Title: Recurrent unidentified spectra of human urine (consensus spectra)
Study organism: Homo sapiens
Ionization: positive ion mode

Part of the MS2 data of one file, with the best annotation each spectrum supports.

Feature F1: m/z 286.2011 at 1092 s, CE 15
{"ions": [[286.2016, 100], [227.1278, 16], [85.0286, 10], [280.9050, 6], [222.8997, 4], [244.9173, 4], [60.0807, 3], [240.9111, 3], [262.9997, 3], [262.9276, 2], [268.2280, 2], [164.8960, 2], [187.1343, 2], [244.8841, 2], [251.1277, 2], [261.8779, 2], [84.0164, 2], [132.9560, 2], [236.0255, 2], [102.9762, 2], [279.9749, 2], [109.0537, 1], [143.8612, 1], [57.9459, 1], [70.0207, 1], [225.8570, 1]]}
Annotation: Fragments are those of a acylcarnitine. Mass fits CAR 8:1, C15H27NO4, as [M+H]+.
Peaks:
  60.0807 = C3H10N+
  85.0286 = C4H5O2+
  227.1278 = C12H19O4+
  286.2016 = C15H28NO4+ precursor

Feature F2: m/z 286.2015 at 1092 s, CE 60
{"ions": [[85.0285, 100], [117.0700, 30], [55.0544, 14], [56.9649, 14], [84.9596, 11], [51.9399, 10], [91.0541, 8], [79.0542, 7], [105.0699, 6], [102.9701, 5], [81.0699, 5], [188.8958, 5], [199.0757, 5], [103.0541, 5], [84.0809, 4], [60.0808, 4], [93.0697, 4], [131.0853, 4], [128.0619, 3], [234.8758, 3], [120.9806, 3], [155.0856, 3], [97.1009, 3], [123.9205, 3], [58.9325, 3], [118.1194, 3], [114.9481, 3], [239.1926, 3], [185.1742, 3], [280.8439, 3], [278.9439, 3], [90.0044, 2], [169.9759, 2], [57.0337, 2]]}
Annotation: Composition C15H28NO4+; not identified further. Class: Fatty Acyls.
Peaks:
  55.0544 = C4H7+
  79.0542 = C6H7+
  81.0699 = C6H9+
  84.0809 = C5H10N+
  85.0285 = C4H5O2+
  91.0541 = C7H7+
  103.0541 = C8H7+
  105.0699 = C8H9+
  117.0700 = C9H9+

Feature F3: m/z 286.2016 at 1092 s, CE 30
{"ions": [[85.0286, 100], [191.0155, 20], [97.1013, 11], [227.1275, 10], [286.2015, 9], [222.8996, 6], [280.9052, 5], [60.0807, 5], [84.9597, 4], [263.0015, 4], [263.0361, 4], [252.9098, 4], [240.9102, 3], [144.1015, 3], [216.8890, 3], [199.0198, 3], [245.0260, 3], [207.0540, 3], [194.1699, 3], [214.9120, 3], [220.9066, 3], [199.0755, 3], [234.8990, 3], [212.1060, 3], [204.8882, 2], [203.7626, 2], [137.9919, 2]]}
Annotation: CAR 8:1, C15H27NO4, [M+H]+; acylcarnitine by its class-specific fragments.
Peaks:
  60.0807 = C3H10N+
  85.0286 = C4H5O2+
  97.1013 = C7H13+
  227.1275 = C12H19O4+
  286.2015 = C15H28NO4+ precursor

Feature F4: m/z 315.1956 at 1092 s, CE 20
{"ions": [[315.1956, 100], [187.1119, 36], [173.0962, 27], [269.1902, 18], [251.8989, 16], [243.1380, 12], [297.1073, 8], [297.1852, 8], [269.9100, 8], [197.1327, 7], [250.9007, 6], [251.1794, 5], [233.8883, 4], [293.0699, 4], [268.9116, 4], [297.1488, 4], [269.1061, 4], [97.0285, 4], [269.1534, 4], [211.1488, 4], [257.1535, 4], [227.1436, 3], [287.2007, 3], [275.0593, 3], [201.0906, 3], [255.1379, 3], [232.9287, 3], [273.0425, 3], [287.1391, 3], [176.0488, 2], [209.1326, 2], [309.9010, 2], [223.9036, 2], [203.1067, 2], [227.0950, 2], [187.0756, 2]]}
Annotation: Composition C20H27O3+; not identified further.
Peaks:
  97.0285 = C5H5O2+
  173.0962 = C12H13O+
  187.0756 = C12H11O2+
  187.1119 = C13H15O+
  197.1327 = C15H17+
  201.0906 = C13H13O2+
  203.1067 = C13H15O2+
  209.1326 = C16H17+
  211.1488 = C16H19+
  227.1436 = C16H19O+
  243.1380 = C16H19O2+
  251.1794 = C19H23+
  255.1379 = C17H19O2+
  257.1535 = C17H21O2+
  269.1534 = C18H21O2+
  269.1902 = C19H25O+
  287.2007 = C19H27O2+
  297.1852 = C20H25O2+
  315.1956 = C20H27O3+ precursor

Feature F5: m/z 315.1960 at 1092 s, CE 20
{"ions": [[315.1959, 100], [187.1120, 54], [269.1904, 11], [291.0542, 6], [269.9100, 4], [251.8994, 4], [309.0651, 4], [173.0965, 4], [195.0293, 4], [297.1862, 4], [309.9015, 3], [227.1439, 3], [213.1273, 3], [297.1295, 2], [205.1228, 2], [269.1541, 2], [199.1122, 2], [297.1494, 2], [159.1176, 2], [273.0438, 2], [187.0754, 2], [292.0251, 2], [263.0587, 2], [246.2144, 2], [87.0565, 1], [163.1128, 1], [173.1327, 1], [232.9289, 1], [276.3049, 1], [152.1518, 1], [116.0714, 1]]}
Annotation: Ion C20H27O3+, likely [M+H]+ of C20H26O3; structure open. Class: Prenol lipids.
Ranked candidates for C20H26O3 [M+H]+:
  CC(C)c1ccc2c(c1)C(=O)CC1C(C)(C(=O)O)CCCC21C, p=0.33
  CC(C)c1ccc2c(c1)C(=O)CC1C(C)(OC=O)CCCC21C, p=0.04
  none of these, p=0.63
Peaks:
  173.0965 = C12H13O+
  187.1120 = C13H15O+
  205.1228 = C13H17O2+
  213.1273 = C15H17O+
  227.1439 = C16H19O+
  269.1541 = C18H21O2+
  269.1904 = C19H25O+
  297.1862 = C20H25O2+
  315.1959 = C20H27O3+ precursor

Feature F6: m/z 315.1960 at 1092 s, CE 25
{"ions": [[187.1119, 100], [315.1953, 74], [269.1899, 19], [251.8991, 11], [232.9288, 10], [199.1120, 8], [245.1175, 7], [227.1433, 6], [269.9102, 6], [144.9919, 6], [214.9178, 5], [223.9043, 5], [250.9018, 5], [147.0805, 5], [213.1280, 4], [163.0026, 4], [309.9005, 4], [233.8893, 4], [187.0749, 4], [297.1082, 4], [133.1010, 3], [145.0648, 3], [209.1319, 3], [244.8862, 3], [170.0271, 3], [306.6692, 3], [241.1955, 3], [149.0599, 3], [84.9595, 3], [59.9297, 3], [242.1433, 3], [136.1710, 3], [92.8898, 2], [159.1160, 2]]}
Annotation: Ion C20H27O3+, likely [M+H]+ of C20H26O3; structure open. Class: Prenol lipids.
Ranked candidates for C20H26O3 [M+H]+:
  CC(C)c1ccc2c(c1)C(=O)CC1C(C)(C(=O)O)CCCC21C, p=0.35
  CC(C)c1ccc2c(c1)C(=O)CC1C(C)(OC=O)CCCC21C, p=0.04
  none of these, p=0.61
Peaks:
  147.0805 = C10H11O+
  187.1119 = C13H15O+
  199.1120 = C14H15O+
  227.1433 = C16H19O+
  245.1175 = C15H17O3+
  269.1899 = C19H25O+
  315.1953 = C20H27O3+ precursor

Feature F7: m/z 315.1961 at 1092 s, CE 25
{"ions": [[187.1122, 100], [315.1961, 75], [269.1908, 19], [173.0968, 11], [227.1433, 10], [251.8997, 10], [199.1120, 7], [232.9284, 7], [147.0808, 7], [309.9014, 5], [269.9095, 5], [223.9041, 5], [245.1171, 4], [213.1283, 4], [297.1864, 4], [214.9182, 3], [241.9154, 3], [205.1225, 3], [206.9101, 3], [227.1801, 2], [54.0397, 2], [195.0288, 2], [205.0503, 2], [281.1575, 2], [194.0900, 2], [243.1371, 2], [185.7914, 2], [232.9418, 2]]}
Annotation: Ion C20H27O3+, likely [M+H]+ of C20H26O3; structure open. Class: Prenol lipids.
Ranked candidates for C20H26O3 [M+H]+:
  CC(C)c1ccc2c(c1)C(=O)CC1C(C)(C(=O)O)CCCC21C, p=0.35
  CC(C)c1ccc2c(c1)C(=O)CC1C(C)(OC=O)CCCC21C, p=0.04
  none of these, p=0.61
Peaks:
  147.0808 = C10H11O+
  173.0968 = C12H13O+
  187.1122 = C13H15O+
  199.1120 = C14H15O+
  213.1283 = C15H17O+
  227.1433 = C16H19O+
  245.1171 = C15H17O3+
  269.1908 = C19H25O+
  315.1961 = C20H27O3+ precursor

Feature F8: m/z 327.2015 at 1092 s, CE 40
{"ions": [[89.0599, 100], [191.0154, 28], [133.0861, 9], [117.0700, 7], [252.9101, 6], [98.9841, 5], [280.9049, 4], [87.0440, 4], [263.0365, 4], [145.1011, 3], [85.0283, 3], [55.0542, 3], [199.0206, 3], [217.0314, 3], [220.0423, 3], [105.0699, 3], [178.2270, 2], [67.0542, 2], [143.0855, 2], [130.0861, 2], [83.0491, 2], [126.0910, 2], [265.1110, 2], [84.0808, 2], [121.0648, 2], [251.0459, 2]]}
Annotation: [M+H]+ of C14H30O8: heptaethylene glycol, OCCOCCOCCOCCOCCOCCOCCO. Class: Organooxygen compounds.
Ranked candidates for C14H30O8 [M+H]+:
  heptaethylene glycol, OCCOCCOCCOCCOCCOCCOCCO, p=0.91
  none of these, p=0.09
Peaks:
  89.0599 = C4H9O2+
  117.0700 = C9H9+
  133.0861 = C6H13O3+

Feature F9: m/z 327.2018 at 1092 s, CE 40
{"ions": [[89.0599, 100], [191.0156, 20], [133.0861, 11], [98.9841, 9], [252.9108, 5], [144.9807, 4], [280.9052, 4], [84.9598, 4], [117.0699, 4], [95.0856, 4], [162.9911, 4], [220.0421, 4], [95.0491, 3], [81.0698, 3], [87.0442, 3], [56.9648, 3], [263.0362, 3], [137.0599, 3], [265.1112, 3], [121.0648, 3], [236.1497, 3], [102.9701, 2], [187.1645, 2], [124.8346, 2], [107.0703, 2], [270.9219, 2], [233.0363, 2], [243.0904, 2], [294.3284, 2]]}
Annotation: [M+H]+ of C14H30O8: heptaethylene glycol, OCCOCCOCCOCCOCCOCCOCCO. Class: Organooxygen compounds.
Ranked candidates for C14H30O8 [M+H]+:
  heptaethylene glycol, OCCOCCOCCOCCOCCOCCOCCO, p=0.94
  none of these, p=0.06
Peaks:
  89.0599 = C4H9O2+
  117.0699 = C9H9+
  133.0861 = C6H13O3+

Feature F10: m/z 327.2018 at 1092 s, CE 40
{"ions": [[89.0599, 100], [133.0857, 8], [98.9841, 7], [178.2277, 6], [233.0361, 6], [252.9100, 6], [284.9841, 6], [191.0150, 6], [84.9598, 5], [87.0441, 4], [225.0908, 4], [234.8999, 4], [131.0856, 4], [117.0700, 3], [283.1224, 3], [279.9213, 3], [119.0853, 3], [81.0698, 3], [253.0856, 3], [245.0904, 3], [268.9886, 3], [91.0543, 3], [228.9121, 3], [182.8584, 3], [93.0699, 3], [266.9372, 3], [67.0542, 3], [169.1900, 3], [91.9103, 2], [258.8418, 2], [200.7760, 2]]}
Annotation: [M+H]+ of C14H30O8: heptaethylene glycol, OCCOCCOCCOCCOCCOCCOCCO. Class: Organooxygen compounds.
Ranked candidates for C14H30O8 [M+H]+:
  heptaethylene glycol, OCCOCCOCCOCCOCCOCCOCCO, p=0.94
  none of these, p=0.06
Peaks:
  87.0441 = C4H7O2+
  89.0599 = C4H9O2+
  133.0857 = C6H13O3+

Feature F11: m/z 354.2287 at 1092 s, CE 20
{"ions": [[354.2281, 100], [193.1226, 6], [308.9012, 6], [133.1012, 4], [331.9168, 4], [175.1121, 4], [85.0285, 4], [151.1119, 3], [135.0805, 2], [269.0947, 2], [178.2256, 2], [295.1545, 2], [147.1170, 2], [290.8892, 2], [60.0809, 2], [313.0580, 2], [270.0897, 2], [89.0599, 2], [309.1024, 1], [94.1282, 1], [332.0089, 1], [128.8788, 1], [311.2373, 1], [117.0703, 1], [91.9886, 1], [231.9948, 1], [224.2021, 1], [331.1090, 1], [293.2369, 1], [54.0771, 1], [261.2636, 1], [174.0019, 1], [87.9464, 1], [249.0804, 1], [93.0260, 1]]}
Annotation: Lipid: CAR 12:3;O (C19H31NO5, [M+H]+).
Peaks:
  60.0809 = C3H10N+
  85.0285 = C4H5O2+
  117.0703 = C9H9+
  133.1012 = C10H13+
  135.0805 = C9H11O+
  147.1170 = C11H15+
  151.1119 = C10H15O+
  175.1121 = C12H15O+
  193.1226 = C12H17O2+
  224.2021 = C14H26NO+
  295.1545 = C16H23O5+
  354.2281 = C19H32NO5+ precursor

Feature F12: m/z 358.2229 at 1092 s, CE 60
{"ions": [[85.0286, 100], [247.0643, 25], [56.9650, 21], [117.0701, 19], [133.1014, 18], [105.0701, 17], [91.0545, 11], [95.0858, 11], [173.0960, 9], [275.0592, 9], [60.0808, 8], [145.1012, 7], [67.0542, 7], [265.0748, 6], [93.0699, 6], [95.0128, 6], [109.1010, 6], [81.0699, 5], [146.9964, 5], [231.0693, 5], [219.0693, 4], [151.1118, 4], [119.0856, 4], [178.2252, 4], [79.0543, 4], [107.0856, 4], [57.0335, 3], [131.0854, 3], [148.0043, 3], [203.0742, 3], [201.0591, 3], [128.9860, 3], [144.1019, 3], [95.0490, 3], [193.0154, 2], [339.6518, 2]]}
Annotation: [M+H]+ of CAR 11:2;O2, C18H31NO6 (rule-based lipid annotation).
Peaks:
  60.0808 = C3H10N+
  67.0542 = C5H7+
  81.0699 = C6H9+
  85.0286 = C4H5O2+
  91.0545 = C7H7+
  93.0699 = C7H9+
  95.0128 = C5H3O2+
  95.0858 = C7H11+
  105.0701 = C8H9+
  109.1010 = C8H13+
  117.0701 = C9H9+
  133.1014 = C10H13+
  145.1012 = C11H13+
  151.1118 = C10H15O+
  173.0960 = C12H13O+

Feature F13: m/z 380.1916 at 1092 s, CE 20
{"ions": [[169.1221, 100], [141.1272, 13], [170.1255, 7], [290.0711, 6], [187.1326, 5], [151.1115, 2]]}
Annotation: Ion C16H30NO9+, likely [M+NH4]+ of C16H26O9; structure open. Another ion of the same compound would help confirm this.
Peaks:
  141.1272 = C9H17O+
  169.1221 = C10H17O2+
  187.1326 = C10H19O3+

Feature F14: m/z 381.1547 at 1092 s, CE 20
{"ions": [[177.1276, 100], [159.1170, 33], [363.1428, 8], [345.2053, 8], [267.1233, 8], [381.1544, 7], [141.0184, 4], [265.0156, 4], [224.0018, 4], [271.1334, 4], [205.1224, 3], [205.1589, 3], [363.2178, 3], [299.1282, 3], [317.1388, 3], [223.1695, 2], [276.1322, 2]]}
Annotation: Composition C19H25O8+; not identified further.
Peaks:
  141.0184 = C6H5O4+
  159.1170 = C12H15+
  177.1276 = C12H17O+
  267.1233 = C14H19O5+
  381.1544 = C19H25O8+ precursor

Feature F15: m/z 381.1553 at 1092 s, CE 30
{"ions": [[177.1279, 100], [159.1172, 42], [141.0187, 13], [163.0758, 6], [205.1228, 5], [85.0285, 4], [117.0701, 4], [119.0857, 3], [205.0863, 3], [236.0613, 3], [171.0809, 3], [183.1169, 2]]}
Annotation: Composition C19H25O8+; not identified further.
Peaks:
  85.0285 = C4H5O2+
  117.0701 = C9H9+
  141.0187 = C6H5O4+
  159.1172 = C12H15+
  163.0758 = C10H11O2+
  177.1279 = C12H17O+
  205.1228 = C13H17O2+

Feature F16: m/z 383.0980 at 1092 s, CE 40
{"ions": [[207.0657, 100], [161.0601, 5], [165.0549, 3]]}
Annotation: Formula only (level 4): C17H18O10, [M+H]+.
Peaks:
  161.0601 = C10H9O2+
  207.0657 = C11H11O4+

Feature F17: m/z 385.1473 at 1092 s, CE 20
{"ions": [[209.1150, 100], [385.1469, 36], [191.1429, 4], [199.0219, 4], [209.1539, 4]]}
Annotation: Ion C16H26NaO9+, likely [M+Na]+ of C16H26O9; structure open.
Peaks:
  191.1429 = C13H19O+
  209.1150 = C10H18NaO3+
  385.1469 = C16H26NaO9+ precursor

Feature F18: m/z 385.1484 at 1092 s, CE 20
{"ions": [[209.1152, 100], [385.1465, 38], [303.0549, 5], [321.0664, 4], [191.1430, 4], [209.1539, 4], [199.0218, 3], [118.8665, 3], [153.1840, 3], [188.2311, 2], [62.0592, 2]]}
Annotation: Ion C16H26NaO9+, likely [M+Na]+ of C16H26O9; structure open.
Peaks:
  209.1152 = C10H18NaO3+
  385.1465 = C16H26NaO9+ precursor
